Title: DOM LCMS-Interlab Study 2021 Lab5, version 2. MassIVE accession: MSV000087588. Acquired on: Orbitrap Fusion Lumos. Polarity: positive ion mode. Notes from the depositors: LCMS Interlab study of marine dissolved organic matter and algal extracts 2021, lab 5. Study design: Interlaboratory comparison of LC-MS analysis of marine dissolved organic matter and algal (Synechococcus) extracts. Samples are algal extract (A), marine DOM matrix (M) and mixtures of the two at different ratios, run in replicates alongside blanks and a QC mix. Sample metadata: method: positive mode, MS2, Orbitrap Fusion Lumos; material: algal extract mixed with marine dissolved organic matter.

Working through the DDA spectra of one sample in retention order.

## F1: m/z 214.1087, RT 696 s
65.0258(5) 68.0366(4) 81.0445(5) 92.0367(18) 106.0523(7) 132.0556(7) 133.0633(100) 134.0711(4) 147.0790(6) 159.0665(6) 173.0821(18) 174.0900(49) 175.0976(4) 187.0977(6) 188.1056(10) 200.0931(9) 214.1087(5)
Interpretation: Composition C11H12N5+; not identified further. (p = 0.96).
Peak assignments: 81.0445 = C4H5N2+; 92.0367 = C5H4N2+•; 132.0556 = C7H6N3+; 133.0633 = C7H7N3+•; 159.0665 = C8H7N4+; 173.0821 = C9H9N4+; 174.0900 = C9H10N4+•; 175.0976 = C9H11N4+; 187.0977 = C10H11N4+; 188.1056 = C10H12N4+•; 200.0931 = C10H10N5+; 214.1087 = C11H12N5+ precursor

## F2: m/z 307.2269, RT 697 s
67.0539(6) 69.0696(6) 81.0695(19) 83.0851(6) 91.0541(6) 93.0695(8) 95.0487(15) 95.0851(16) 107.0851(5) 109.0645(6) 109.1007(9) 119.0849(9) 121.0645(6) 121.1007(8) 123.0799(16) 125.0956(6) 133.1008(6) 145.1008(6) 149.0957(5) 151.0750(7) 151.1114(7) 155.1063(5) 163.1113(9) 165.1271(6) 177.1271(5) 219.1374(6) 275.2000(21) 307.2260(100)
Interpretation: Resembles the [M+H-H2O]+ spectrum of FA 18:3;O2 (m/z 293.2111); the precursor differs by +CH2. 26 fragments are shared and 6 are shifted. That gives C19H31O3+. Treat the relationship as a lead only.
Peak assignments: 67.0539 = C5H7+; 69.0696 = C5H9+; 81.0695 = C6H9+; 83.0851 = C6H11+; 91.0541 = C7H7+; 93.0695 = C7H9+; 95.0487 = C6H7O+; 95.0851 = C7H11+; 107.0851 = C8H11+; 109.0645 = C7H9O+; 109.1007 = C8H13+; 119.0849 = C9H11+; 121.0645 = C8H9O+; 121.1007 = C9H13+; 123.0799 = C8H11O+; 125.0956 = C8H13O+; 133.1008 = C10H13+; 145.1008 = C11H13+; 149.0957 = C10H13O+; 151.1114 = C10H15O+; 163.1113 = C11H15O+; 165.1271 = C11H17O+; 177.1271 = C12H17O+; 219.1374 = C14H19O2+; 275.2000 = C18H27O2+; 307.2260 = C19H31O3+ precursor

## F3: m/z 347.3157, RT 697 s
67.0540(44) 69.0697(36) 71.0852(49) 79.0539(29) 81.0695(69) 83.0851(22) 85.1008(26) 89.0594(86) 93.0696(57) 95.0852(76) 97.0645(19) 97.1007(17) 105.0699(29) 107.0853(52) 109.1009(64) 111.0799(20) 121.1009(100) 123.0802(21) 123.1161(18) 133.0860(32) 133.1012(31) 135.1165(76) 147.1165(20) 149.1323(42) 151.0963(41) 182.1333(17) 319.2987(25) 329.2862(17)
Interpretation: C20H43O4+; most likely C20H42O4 as [M+H]+. No structure assigned. (p = 0.93).
Peak assignments: 67.0540 = C5H7+; 69.0697 = C5H9+; 71.0852 = C5H11+; 79.0539 = C6H7+; 81.0695 = C6H9+; 83.0851 = C6H11+; 85.1008 = C6H13+; 93.0696 = C7H9+; 95.0852 = C7H11+; 97.0645 = C6H9O+; 97.1007 = C7H13+; 105.0699 = C8H9+; 107.0853 = C8H11+; 109.1009 = C8H13+; 111.0799 = C7H11O+; 121.1009 = C9H13+; 123.0802 = C8H11O+; 123.1161 = C9H15+; 133.1012 = C10H13+; 135.1165 = C10H15+; 147.1165 = C11H15+; 149.1323 = C11H17+; 151.0963 = C6H15O4+

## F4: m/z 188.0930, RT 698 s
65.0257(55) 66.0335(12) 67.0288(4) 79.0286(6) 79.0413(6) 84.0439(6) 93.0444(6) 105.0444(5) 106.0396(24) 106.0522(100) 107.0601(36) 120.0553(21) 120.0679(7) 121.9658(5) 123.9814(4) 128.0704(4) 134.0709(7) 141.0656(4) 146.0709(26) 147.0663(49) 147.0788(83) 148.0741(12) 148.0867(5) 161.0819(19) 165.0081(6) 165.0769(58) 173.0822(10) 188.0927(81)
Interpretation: Composition C9H10N5+; not identified further. (p = 0.98).
Peak assignments: 65.0257 = C4H3N+•; 66.0335 = C4H4N+; 79.0286 = C4H3N2+; 93.0444 = C5H5N2+; 105.0444 = C6H5N2+; 106.0396 = C5H4N3+; 106.0522 = C6H6N2+•; 107.0601 = C6H7N2+; 120.0553 = C6H6N3+; 134.0709 = C7H8N3+; 146.0709 = C8H8N3+; 147.0663 = C7H7N4+; 147.0788 = C8H9N3+•; 148.0741 = C7H8N4+•; 148.0867 = C8H10N3+; 161.0819 = C8H9N4+; 188.0927 = C9H10N5+ precursor

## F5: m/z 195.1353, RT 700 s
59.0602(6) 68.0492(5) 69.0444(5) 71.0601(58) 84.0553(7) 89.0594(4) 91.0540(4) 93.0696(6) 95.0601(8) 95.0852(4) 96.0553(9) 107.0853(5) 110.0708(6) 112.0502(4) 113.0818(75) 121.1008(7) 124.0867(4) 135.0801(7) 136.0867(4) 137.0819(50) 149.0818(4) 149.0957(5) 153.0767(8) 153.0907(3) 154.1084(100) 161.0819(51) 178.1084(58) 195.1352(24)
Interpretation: Composition C8H15N6+; not identified further. (p = 0.99).
Peak assignments: 59.0602 = C2H7N2+; 68.0492 = C4H6N+; 69.0444 = C3H5N2+; 71.0601 = C3H7N2+; 84.0553 = C3H6N3+; 95.0601 = C5H7N2+; 96.0553 = C4H6N3+; 110.0708 = C5H8N3+; 113.0818 = C4H9N4+; 137.0819 = C6H9N4+; 154.1084 = C6H12N5+; 178.1084 = C8H12N5+; 195.1352 = C8H15N6+ precursor

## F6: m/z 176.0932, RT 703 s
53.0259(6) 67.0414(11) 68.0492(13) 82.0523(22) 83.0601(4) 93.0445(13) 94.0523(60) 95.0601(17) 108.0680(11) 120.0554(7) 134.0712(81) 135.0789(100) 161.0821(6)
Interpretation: Composition C8H10N5+; not identified further. (p = 0.99).
Peak assignments: 68.0492 = C4H6N+; 83.0601 = C4H7N2+; 93.0445 = C5H5N2+; 94.0523 = C5H6N2+•; 95.0601 = C5H7N2+; 108.0680 = C6H8N2+•; 120.0554 = C6H6N3+; 134.0712 = C7H8N3+; 135.0789 = C7H9N3+•

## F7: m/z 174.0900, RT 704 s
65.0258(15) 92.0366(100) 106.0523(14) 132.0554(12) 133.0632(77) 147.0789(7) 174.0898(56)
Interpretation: Unknown.

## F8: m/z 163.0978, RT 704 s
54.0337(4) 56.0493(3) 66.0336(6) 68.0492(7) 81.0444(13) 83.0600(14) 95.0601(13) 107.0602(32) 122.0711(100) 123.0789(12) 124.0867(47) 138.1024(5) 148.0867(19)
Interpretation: Composition C8H11N4+; not identified further. (p = 0.95).
Peak assignments: 66.0336 = C4H4N+; 68.0492 = C4H6N+; 81.0444 = C4H5N2+; 83.0600 = C4H7N2+; 95.0601 = C5H7N2+; 107.0602 = C6H7N2+; 122.0711 = C6H8N3+; 123.0789 = C6H9N3+•; 124.0867 = C6H10N3+
